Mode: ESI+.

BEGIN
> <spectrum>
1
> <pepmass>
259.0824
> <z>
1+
259.0821;1.000 C12H11N4O3+ (precursor)
188.0818;0.178 C10H10N3O+ loss of C2HNO2
232.0718;0.129 C11H10N3O3+ loss of HCN
170.0710;0.026 C10H8N3+ loss of C2H3NO3
128.1217;0.020
109.8850;0.017
103.8761;0.016
END
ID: C12H11N4O3+; most likely C12H10N4O3 as [M+H]+. No structure assigned. Eluted at 2.3 min.
Chance of each structure for C12H10N4O3 [M+H]+: 0.09 8-methoxy-7-methyl-1H-benzo[g]pteridine-2,4-dione, COc1cc2nc3[nH]c(=O)[nH]c(=O)c3nc2cc1C; 0.07 11-hydroxylumichrome, Cc1cc2nc3[nH]c(=O)[nH]c(=O)c3nc2cc1CO; 0.84 none of these

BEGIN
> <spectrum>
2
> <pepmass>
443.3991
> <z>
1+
443.3987;1.000 C29H51N2O+ (precursor)
86.0964;0.592 C5H12N+
69.0700;0.065 C5H9+
103.1228;0.059 C5H15N2+
155.0784;0.059
68.9423;0.054
END
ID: The ion is C29H51N2O+. Likely class: Steroids and steroid derivatives. Eluted at 4.7 min.
Chance of each structure: 0.06 CC(CCC(=O)NCCCCCN)C1CCC2C3CCC4CC(O)CCC4(C)C3CCC12C as [M+H-H2O]+ (in silico); 0.04 CCCC1CN(C(=O)CC(C=C(C)CCC=C(C)C)CC=C(C)CCC=C(C)C)CCN1 as [M+H]+; 0.90 none of these

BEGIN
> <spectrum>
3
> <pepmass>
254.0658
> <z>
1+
254.0647;1.000 C11H12NO6+ (precursor)
208.0604;0.957 C10H10NO4+ loss of CH2O2
118.0649;0.364 C8H8N+ loss of C3H4O6
161.0710;0.123
172.0393;0.097 C10H6NO2+ loss of CH6O4
136.9778;0.061
65.9735;0.060
69.0336;0.058 C4H5O+ loss of C7H7NO5
END
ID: Tentative composition C11H12NO6+. Eluted at 0.4 min.
Chance of each structure for C11H11NO6 [M+H]+: 0.16 2-[bis(carboxymethyl)amino]benzoic acid, O=C(O)CN(CC(=O)O)c1ccccc1C(=O)O; 0.84 none of these

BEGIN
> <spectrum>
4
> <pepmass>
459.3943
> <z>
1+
459.3951;1.000 C29H51N2O2+ (precursor)
441.3821;0.659 C29H49N2O+ loss of H2O
86.0964;0.637 C5H12N+
441.2707;0.087
246.7283;0.054
86.8788;0.051
143.9039;0.047
END
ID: Tentative composition C29H51N2O2+. Eluted at 4.2 min.
Chance of each structure: 0.30 CC12CC(N3CCCCC3)C(O)CC1CCC1C2CCC2(C)C(O)C(N3CCCCC3)CC12 as [M+H]+; 0.05 CC(CCC(=O)NCCCCCN)C1CCC2C3C(O)CC4CC(O)CCC4(C)C3CCC12C as [M+H-H2O]+ (in silico); 0.03 CC(CCC(=O)NCCCCCN)C1CCC2C3CC(O)C4CC(O)CCC4(C)C3CCC12C as [M+H-H2O]+ (in silico); 0.62 none of these

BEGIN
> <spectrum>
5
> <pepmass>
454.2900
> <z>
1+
313.2738;1.000 C19H37O3+ loss of C2H8NO4P
57.0703;0.146 C4H9+
95.0857;0.133 C7H11+
71.0861;0.097 C5H11+
81.0702;0.092 C6H9+
85.1014;0.086 C6H13+
395.3910;0.085
109.1014;0.069 C8H13+
427.1947;0.067
280.1447;0.067
242.7725;0.064
63.9889;0.052
95.9752;0.050
END
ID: The ion is C21H45NO7P+. Likely class: Glycerophospholipids. Eluted at 6.1 min.

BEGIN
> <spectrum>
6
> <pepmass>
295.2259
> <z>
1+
277.2161;1.000 C18H29O2+ loss of H2O
121.1009;0.703 C9H13+ loss of C9H18O3
295.2245;0.628 C18H31O3+ (precursor)
81.0700;0.404 C6H9+
135.1168;0.384 C10H15+ loss of C8H16O3
93.0698;0.367 C7H9+
83.0856;0.355 C6H11+
95.0853;0.256 C7H11+
147.1165;0.167 C11H15+ loss of C7H16O3
151.1116;0.159 C10H15O+ loss of C8H16O2
259.2048;0.157
109.1006;0.135 C8H13+ loss of C10H18O3
67.0545;0.134 C5H7+
241.1943;0.130
133.1005;0.119 C10H13+ loss of C8H18O3
91.0540;0.116 C7H7+
125.0956;0.110 C8H13O+ loss of C10H18O2
107.0854;0.110 C8H11+ loss of C10H20O3
END
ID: Level 3: C18H30O3 | [M+H]+ | FA 18:3;O or isomer. The places of the oxygens and of any double bond are not determined. Eluted at 6.2 min.

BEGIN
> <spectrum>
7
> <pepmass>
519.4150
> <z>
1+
145.1335;1.000 C7H17N2O+
483.3927;0.331 C31H51N2O2+ loss of 2 H2O
128.1069;0.326 C7H14NO+
86.0964;0.261 C5H12N+
501.4061;0.159 C31H53N2O3+ loss of H2O
484.3961;0.065
201.1624;0.053
339.2680;0.050
321.2547;0.046
107.0855;0.038
240.9636;0.035
END
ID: C31H55N2O4+; most likely C31H54N2O4 as [M+H]+. No structure assigned. Likely class: Steroids and steroid derivatives. Eluted at 4.7 min.
Chance of each structure for C31H54N2O4 [M+H]+: 0.20 CC(=O)NCCCCCNC(=O)CCC(C)C1CCC2C3CCC4CC(O)CCC4(C)C3CC(O)C12C (in silico); 0.04 CC(=O)NCCCCCNC(=O)CCC(C)C1CCC2C3CC(O)C4CC(O)CCC4(C)C3CCC12C (in silico); 0.76 none of these

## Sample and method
Organism or sample type: Rattus norvegicus
MS platform: Q Exactive
Extract: 50% MeOH
Method: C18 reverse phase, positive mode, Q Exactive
Setting: site NY
Material: cecum
Study: CMI - SEED - Cecum Metabolomics
